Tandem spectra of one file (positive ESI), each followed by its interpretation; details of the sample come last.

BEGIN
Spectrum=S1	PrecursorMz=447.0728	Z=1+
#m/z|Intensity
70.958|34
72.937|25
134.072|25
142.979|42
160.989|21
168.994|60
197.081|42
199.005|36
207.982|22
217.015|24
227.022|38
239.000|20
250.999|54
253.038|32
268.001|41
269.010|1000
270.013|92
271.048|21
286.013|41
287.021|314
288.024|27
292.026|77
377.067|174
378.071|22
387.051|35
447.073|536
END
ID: No annotation. RT 157 s.

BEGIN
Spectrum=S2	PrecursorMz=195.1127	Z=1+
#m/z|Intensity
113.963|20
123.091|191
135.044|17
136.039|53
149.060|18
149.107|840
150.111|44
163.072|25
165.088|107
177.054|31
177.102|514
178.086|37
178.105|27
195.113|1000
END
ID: Composition C10H15N2O2+; not identified further. RT 154 s.
Annotated peaks: 195.113 C10H15N2O2+ (precursor); 178.086 C10H12NO2+ (loss of NH3); 177.102 C10H13N2O+ (loss of H2O); 149.107 C9H13N2+ (loss of CH2O2); 136.039 C7H6NO2+ (loss of C3H9N); 123.091 C7H11N2+ (loss of C3H4O2)
Chance of each structure for C10H14N2O2 [M+H]+: 3-ethyl-4-(1H-imidazol-5-ylmethyl)oxolan-2-one, CCC1C(=O)OCC1Cc1cnc[nH]1 0.11; Laccarin, CC(O)=C1C(O)=NC2C1=NCCC2C 0.07; 3-(4,5,6,7-tetrahydro-1H-benzimidazol-2-yl)propanoic acid, O=C(O)CCc1nc2c([nH]1)CCCC2 0.04; not listed 0.78

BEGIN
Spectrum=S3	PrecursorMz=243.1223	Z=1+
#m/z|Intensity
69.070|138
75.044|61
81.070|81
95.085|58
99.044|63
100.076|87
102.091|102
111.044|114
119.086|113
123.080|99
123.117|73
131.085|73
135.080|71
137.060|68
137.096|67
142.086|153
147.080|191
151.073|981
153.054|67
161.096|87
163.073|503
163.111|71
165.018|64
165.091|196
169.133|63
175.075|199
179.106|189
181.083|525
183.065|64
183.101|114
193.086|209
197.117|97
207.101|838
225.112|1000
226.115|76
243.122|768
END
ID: C12H19O5+; most likely C12H18O5 as [M+H]+. No structure assigned. RT 155 s.
Annotated peaks: 243.122 C12H19O5+ (precursor); 225.112 C12H17O4+ (loss of H2O); 207.101 C12H15O3+ (loss of 2 H2O); 197.117 C11H17O3+ (loss of CH2O2); 193.086 C11H13O3+ (loss of CH6O2); 183.101 C10H15O3+ (loss of C2H4O2); 183.065 C9H11O4+ (loss of C3H8O); 179.106 C11H15O2+ (loss of CH2O2 + H2O); 175.075 C11H11O2+ (loss of CH8O3); 165.091 C10H13O2+ (loss of C2H6O3); 163.111 C11H15O+ (loss of CH4O4); 161.096 C11H13O+ (loss of CH6O4); 153.054 C8H9O3+ (loss of C4H10O2); 147.080 C10H11O+ (loss of C2H8O4); 137.096 C9H13O+; 137.060 C8H9O2+; 135.080 C9H11O+; 131.085 C10H11+; 123.117 C9H15+; 123.080 C8H11O+; 119.086 C9H11+; 111.044 C6H7O2+; 99.044 C5H7O2+; 95.085 C7H11+; 81.070 C6H9+; 75.044 C3H7O2+; 69.070 C5H9+

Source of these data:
Source: Alternaria
Acquired on: Q Exactive
Sample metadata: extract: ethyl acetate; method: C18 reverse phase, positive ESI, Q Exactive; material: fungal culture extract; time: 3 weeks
Project: Chemical and Genetic Fungal Diversity
Tags: LCMS, ALTERNARIA
